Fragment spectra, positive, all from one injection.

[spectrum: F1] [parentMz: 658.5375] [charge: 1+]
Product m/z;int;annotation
203.1791;5;C15H23+
269.2277;7;C20H29+
287.2378;11;C20H31O+
337.2744;91;C21H37O3+
339.2889;23;C21H39O3+
359.2580;4;C23H35O3+
361.2741;16;C23H37O3+
623.5015;35;C41H67O4+ loss of H2O + NH3
641.5148;45;C41H69O5+ loss of NH3
658.5417;100;C41H72NO5+ (precursor)
//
diacylglycerol; DG 18:2_20:4; C41H68O5; [M+NH4]+. Observed at 438 s.

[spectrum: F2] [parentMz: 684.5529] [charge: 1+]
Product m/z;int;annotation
119.0819;3;
121.1035;3;
145.0994;3;
161.1342;4;
295.2404;5;
313.2531;13;C22H33O+
337.2749;40;C21H37O3+
387.2927;19;C25H39O3+
643.2916;4;
649.5187;57;C43H69O4+ loss of H2O + NH3
667.5284;67;C43H71O5+ loss of NH3
684.5561;100;C43H74NO5+ (precursor)
//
Lipid: DG 18:2_22:5 (C43H70O5, [M+NH4]+). Observed at 443 s.

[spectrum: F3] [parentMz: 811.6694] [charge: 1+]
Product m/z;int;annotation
125.0001;3;C2H6O4P+
184.0731;55;C5H15NO4P+
793.6584;10;C47H90N2O5P+ loss of H2O
809.0605;6;
811.6646;100;C47H92N2O6P+ (precursor)
//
[M+H]+ of SM 42:3;O2, C47H91N2O6P (rule-based lipid annotation). Only the total of carbons and double bonds is known. Observed at 447 s.

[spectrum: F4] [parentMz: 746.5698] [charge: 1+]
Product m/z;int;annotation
184.0738;21;C5H15NO4P+
605.5515;100;C39H73O4+
//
Ion formula C41H81NO8P+; adduct and structure open. Likely class: Glycerophospholipids. Observed at 451 s.

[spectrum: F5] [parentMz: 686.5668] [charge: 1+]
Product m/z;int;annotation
182.1004;2;
213.1611;2;
271.2480;2;
282.0527;2;
295.2456;4;
313.2471;4;
313.2677;4;
339.2925;39;
365.3044;5;C23H41O3+
387.2896;19;C25H39O3+
389.3036;5;C25H41O3+
651.5286;19;
651.5527;3;
669.5477;41;C43H73O5+ loss of NH3
686.5735;100;C43H76NO5+ (precursor)
//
Ion formula C43H76NO5+; adduct and structure open. Likely class: Glycerolipids. Observed at 472 s.

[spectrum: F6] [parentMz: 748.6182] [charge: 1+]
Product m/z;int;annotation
184.0731;17;C5H15NO4P+
283.2662;1;
607.5660;16;C39H75O4+
746.2194;2;
748.6215;100;C42H87NO7P+ (precursor)
//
ether phosphatidylcholine; PC O-34:0; C42H86NO7P; [M+H]+. Observed at 474 s.

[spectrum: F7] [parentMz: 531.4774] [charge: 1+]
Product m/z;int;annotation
149.0614;47;
167.0777;34;
237.0783;8;
253.0925;8;
337.1474;5;
419.3524;100;C27H47O3+
471.0466;11;
475.4031;12;
475.4145;75;C31H55O3+ loss of C4H8
//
Ion formula C35H63O3+; adduct and structure open. This ion alone may not settle the call. Observed at 497 s.

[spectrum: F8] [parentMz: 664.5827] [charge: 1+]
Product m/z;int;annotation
262.2549;6;C18H32N+
264.2704;10;C18H34N+
337.2774;9;
339.2913;20;C21H39O3+
341.3046;10;C21H41O3+
363.2874;6;
365.3073;12;C23H41O3+
367.3203;13;C23H43O3+
616.6014;5;
628.5997;17;
629.5507;100;C41H73O4+ loss of H2O + NH3
646.6109;59;
647.5594;27;C41H75O5+ loss of NH3
664.5905;88;C41H78NO5+ (precursor)
//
Best ion formula, uncertain: C41H78NO5+. Observed at 500 s.

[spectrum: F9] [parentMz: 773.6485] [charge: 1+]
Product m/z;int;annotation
184.0723;16;
264.2687;2;C18H34N+
614.6226;10;C42H80NO+
632.6319;31;C42H82NO2+
712.5979;2;C42H83NO5P+ loss of C2H7NO
755.6370;4;
773.6492;100;C44H90N2O6P+ (precursor)
//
Ion formula C44H90N2O6P+; adduct and structure open. Likely class: Organic phosphoric acids and derivatives. Observed at 506 s.

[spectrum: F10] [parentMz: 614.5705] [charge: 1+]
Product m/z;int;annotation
313.2734;25;C19H37O3+
341.3043;27;C21H41O3+
579.5341;100;C37H71O4+ loss of H2O + NH3
614.5726;17;C37H76NO5+ (precursor)
//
Head-group and chain ions give diacylglycerol: DG 16:0_18:0, C37H72O5, [M+NH4]+. Branching and the place of the chain on the backbone are not determined. Observed at 508 s.

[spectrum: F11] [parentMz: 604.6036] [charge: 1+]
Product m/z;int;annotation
217.0188;1;
224.2368;2;C15H30N+
236.2375;14;C16H30N+
250.2542;2;C17H32N+
252.2683;2;C17H34N+
254.2469;2;C16H32NO+
264.2684;24;C18H34N+
282.2789;3;C18H36NO+
531.3498;3;
574.5959;2;C39H76NO+ loss of CH2O
586.5908;9;C40H76NO+ loss of H2O
587.4065;3;
604.6019;100;C40H78NO2+ (precursor)
//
Cer 40:1;O2, C40H79NO3, [M+H-H2O]+; ceramide by its class-specific fragments. Observed at 519 s.

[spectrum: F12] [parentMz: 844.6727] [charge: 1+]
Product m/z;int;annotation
184.0733;15;C5H15NO4P+
185.0774;2;
195.0356;8;
654.6030;1;C40H80NO5+
778.5928;1;
778.6244;2;
779.6053;1;
786.5991;26;C44H85NO8P+ loss of C4H10
792.6352;1;
809.5977;1;
837.6830;5;
844.6791;100;C48H95NO8P+ (precursor)
//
Level 3: PC 40:1 | C48H94NO8P | [M+H]+. Only the total of carbons and double bonds is known. Observed at 523 s.

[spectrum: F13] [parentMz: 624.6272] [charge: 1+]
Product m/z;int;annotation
266.2873;5;
284.2951;12;C18H38NO+
302.3063;6;C18H40NO2+
340.3579;7;C22H46NO+
588.6025;4;
606.6193;77;C40H80NO2+ loss of H2O
624.6290;100;C40H82NO3+ (precursor)
//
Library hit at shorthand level: Cer 40:0;O2 | C40H81NO3 | [M+H]+. Belongs to ceramide. Observed at 525 s.

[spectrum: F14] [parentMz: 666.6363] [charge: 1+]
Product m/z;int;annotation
252.2668;7;
264.2681;29;C18H34N+
339.2951;4;
439.3814;7;C27H51O4+
618.6180;9;C41H80NO2+ loss of CH4O2
630.6157;40;
631.5765;13;
648.6304;100;C42H82NO3+ loss of H2O
666.6454;28;C42H84NO4+ (precursor)
//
Lipid Cer 42:1;O3 (C42H83NO4, [M+H]+); chains and positions are not fixed. Observed at 525 s.

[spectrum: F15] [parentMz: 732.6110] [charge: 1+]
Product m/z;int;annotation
184.0735;6;C9H12O4+•
411.3503;6;
433.3274;5;
435.3469;13;C27H47O4+
437.3635;10;C27H49O4+
439.3741;5;
461.3591;6;
515.4081;2;C33H55O4+
517.4130;1;
545.4478;3;C34H59NO4+•
571.4742;3;C37H63O4+
573.4885;19;C37H65O4+
599.5049;6;C39H67O4+
697.5716;3;
715.5643;1;
715.5861;4;C45H79O6+ loss of NH3
715.6223;2;
732.6142;100;C45H82NO6+ (precursor)
//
Precursor ion composition C45H82NO6+; no structure assigned. Observed at 528 s.

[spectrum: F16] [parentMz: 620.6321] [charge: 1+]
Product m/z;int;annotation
266.2862;21;C18H36N+
284.2975;3;C18H38NO+
354.3732;7;C23H48NO+
525.2178;3;
537.2438;4;
540.4508;1;
602.6275;23;C41H80NO+ loss of H2O
603.5446;1;
603.6157;2;
618.6387;2;
620.6354;100;C41H82NO2+ (precursor)
//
Ion formula C41H82NO2+; adduct and structure open. Likely class: Sphingolipids. Observed at 535 s.
Chance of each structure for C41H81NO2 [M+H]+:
CCCCCCCCCCCCCC=CC(O)C(C)NC(=O)CCCCCCCCCCCCCCCCCCCCCC (in silico), p=0.21
something else, p=0.79

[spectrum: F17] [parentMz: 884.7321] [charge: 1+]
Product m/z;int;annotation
523.4524;1;C36H59O2+
563.4669;4;C35H63O5+
565.4911;3;
571.4743;4;C37H63O4+
573.4919;5;C37H65O4+
585.4499;3;C37H61O5+
587.4707;17;C37H63O5+
589.4769;13;
591.4990;2;C37H67O5+
597.4949;5;
599.5065;11;C39H67O4+
611.4637;2;
611.4845;2;
613.4853;4;C39H65O5+
826.6773;1;
867.7154;19;C55H95O7+ loss of NH3
881.8917;2;
884.7298;100;C55H98NO7+ (precursor)
//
Ion formula C55H98NO7+; adduct and structure open. Observed at 539 s.

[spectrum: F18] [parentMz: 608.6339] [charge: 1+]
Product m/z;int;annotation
268.2990;27;C18H38N+
286.3142;7;
340.3562;9;C22H46NO+
590.5852;2;
590.6246;27;C40H80NO+ loss of H2O
591.5882;3;
608.6341;100;C40H82NO2+ (precursor)
//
Ion C40H82NO2+, likely [M+H]+ of C40H81NO2; structure open. Likely class: Fatty Acyls. Observed at 540 s.
Chance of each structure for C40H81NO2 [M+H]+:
N-[(2S,3R)-3-hydroxyoctadecan-2-yl]docosanamide, CCCCCCCCCCCCCCCCCCCCCC(=O)NC(C)C(O)CCCCCCCCCCCCCCC, p=0.30
CCCCCCCCCCCCCCCCCCCCCC(=O)NC(CO)CCCCCCCCCCCCCCCC (in silico), p=0.05
something else, p=0.65

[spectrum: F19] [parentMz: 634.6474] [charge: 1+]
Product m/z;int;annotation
266.2852;19;C18H36N+
268.3030;1;
284.2958;3;C18H38NO+
368.3890;7;C24H50NO+
616.6387;27;C42H82NO+ loss of H2O
634.6506;100;C42H84NO2+ (precursor)
//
Ion formula C42H84NO2+; adduct and structure open. Observed at 545 s.

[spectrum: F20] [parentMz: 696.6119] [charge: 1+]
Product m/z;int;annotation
369.3525;21;C27H45+
397.3299;22;C24H45O4+
411.3489;7;C25H47O4+
423.3457;15;C26H47O4+
425.3661;5;C26H49O4+
437.3617;10;C27H49O4+
439.3728;4;
439.3951;3;
451.3752;8;
479.4159;7;
481.4278;4;C30H57O4+
509.4562;4;C32H61O4+
563.5038;13;C36H67O4+
633.6354;12;
651.6400;4;
661.5919;4;
678.6770;16;
696.6147;100;C42H82NO6+ (precursor)
//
[M+NH4]+ of TG 39:1, C42H78O6 (rule-based lipid annotation). Sum composition; the individual chains are not resolved. Observed at 545 s.

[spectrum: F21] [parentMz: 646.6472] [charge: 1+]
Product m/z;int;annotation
243.2017;1;
264.2702;13;C18H34N+
266.2814;3;
278.2855;16;C19H36N+
280.3027;1;
282.2794;2;C18H36NO+
292.3010;4;C20H38N+
296.2913;3;
369.3569;2;
370.3526;4;
616.6448;3;C42H82NO+ loss of CH2O
628.6361;7;
628.6613;2;
644.5713;1;
646.6472;100;C43H84NO2+ (precursor)
//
Ion formula C43H84NO2+; adduct and structure open. This ion alone may not settle the call. Observed at 548 s.

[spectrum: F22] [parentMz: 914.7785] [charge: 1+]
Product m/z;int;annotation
597.4910;13;C39H65O4+
599.5065;8;C39H67O4+
600.5034;4;C38H66NO4+
601.5143;12;
617.5066;4;
861.7258;5;
879.7452;100;C57H99O6+ loss of H2O + NH3
914.7787;86;C57H104NO7+ (precursor)
//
Ion C57H104NO7+, likely [M+NH4]+ of C57H100O7; structure open. Likely class: Glycerolipids. Observed at 552 s.

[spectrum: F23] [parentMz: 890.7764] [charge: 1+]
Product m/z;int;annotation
573.4888;30;C37H65O4+
575.5071;15;C37H67O4+
577.5211;20;C37H69O4+
590.4902;5;
591.4916;7;
592.5044;5;
599.5037;30;
601.5151;17;
603.5252;7;
837.7237;5;
855.7445;99;C55H99O6+ loss of H2O + NH3
873.7583;9;C55H101O7+ loss of NH3
890.7790;100;C55H104NO7+ (precursor)
//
Ion C55H104NO7+, likely [M+NH4]+ of C55H100O7; structure open. Likely class: Glycerolipids. Observed at 557 s.

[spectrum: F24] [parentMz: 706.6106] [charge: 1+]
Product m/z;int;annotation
184.0720;5;
189.1616;5;
243.2081;6;
303.2245;4;
367.3364;34;C27H43+
369.3517;100;C27H45+
671.5788;32;C47H75O2+ loss of H2O + NH3
688.6027;5;C47H78NO2+ loss of H2O
//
Lipid CE 20:4;O (C47H76O3, [M+NH4]+); chains and positions are not fixed. Observed at 558 s.

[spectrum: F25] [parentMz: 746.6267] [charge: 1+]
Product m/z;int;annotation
161.1304;5;
473.3604;20;
501.3938;17;C32H53O4+
523.4721;73;C33H63O4+
746.6282;100;C46H84NO6+ (precursor)
//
Ion C46H84NO6+, likely [M+NH4]+ of C46H80O6; structure open. Likely class: Glycerolipids. Observed at 558 s.
Chance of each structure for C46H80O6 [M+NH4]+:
CCCCCCCCCCCCCCCC(=O)OCC(COC(=O)CCCCCCCCCCCCC)OC(=O)C(C)c1ccc(CC(C)C)cc1 (in silico), p=0.15
CCCCCCCCCCCCCCCC(=O)OCC(COC(=O)C(C)c1ccc(CC(C)C)cc1)OC(=O)CCCCCCCCCCCCC (in silico), p=0.04
something else, p=0.81

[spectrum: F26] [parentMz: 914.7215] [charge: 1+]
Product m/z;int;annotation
569.4568;5;C37H61O4+
577.5187;15;C37H69O4+
591.4975;7;
595.4711;23;C39H63O4+
597.4911;5;C39H65O4+
599.5031;37;C39H67O4+
601.5176;66;C39H69O4+
603.5341;22;C39H71O4+
613.4828;6;C39H65O5+
615.4964;98;C39H67O5+
617.5129;93;C39H69O5+
619.4708;5;C41H63O4+
619.5288;6;
621.4848;11;
627.5333;6;C41H71O4+
641.5064;10;
879.7430;34;
897.7498;100;
//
[M+NH4]+ of TG 56:11, C59H92O6 (rule-based lipid annotation). Observed at 570 s.

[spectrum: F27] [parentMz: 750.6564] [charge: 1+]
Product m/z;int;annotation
451.3762;8;
453.3941;11;C28H53O4+
465.3922;4;C29H53O4+
477.3923;13;C30H53O4+
479.4037;5;
491.4062;6;
493.4227;6;
505.4170;3;C31H55NO4+•
507.4327;2;C31H57NO4+•
519.4495;2;
521.4537;3;
549.4863;19;C35H65O4+
561.4872;5;C36H65O4+
563.5154;4;
575.5016;5;C37H67O4+
577.5236;3;C37H69O4+
603.5349;2;C39H71O4+
750.6556;100;C46H88NO6+ (precursor)
//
triacylglycerol; TG 43:2; C46H84O6; [M+NH4]+. Only the total of carbons and double bonds is known. Observed at 571 s.

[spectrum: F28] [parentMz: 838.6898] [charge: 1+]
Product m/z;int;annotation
493.4242;14;C31H57O4+
517.4245;2;C33H57O4+
519.4391;5;C33H59O4+
539.4114;2;C35H55O4+
541.4228;2;
543.4435;2;C35H59O4+
551.5035;4;C35H67O4+
565.4796;12;
567.4409;2;C37H59O4+
571.4725;2;C37H63O4+
573.4844;1;
599.5020;4;C39H67O4+
621.4828;2;
623.5059;2;C41H67O4+
649.5173;1;C43H69O4+
761.5058;1;
821.6661;6;C53H89O6+ loss of NH3
838.6908;100;C53H92NO6+ (precursor)
//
Level 3: TG 50:7 | C53H88O6 | [M+NH4]+. Observed at 572 s.

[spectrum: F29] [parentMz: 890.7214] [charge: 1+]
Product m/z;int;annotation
545.4573;8;C35H61O4+
571.4691;13;
575.5028;7;C37H67O4+
577.5179;85;C37H69O4+
589.4807;5;C37H65O5+
591.4976;97;C37H67O5+
593.5103;8;
595.4733;6;C39H63O4+
603.5317;23;
617.5125;100;C39H69O5+
873.7510;42;
//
Best ion formula, uncertain: C57H96NO6+. Observed at 577 s.

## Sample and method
Sample origin: Homo sapiens
Sample: material: serum; treatment: aromatase inhibitor therapy; method: positive mode; clinical group: no significant arthralgia, stayed on therapy; time: 3 months
Study: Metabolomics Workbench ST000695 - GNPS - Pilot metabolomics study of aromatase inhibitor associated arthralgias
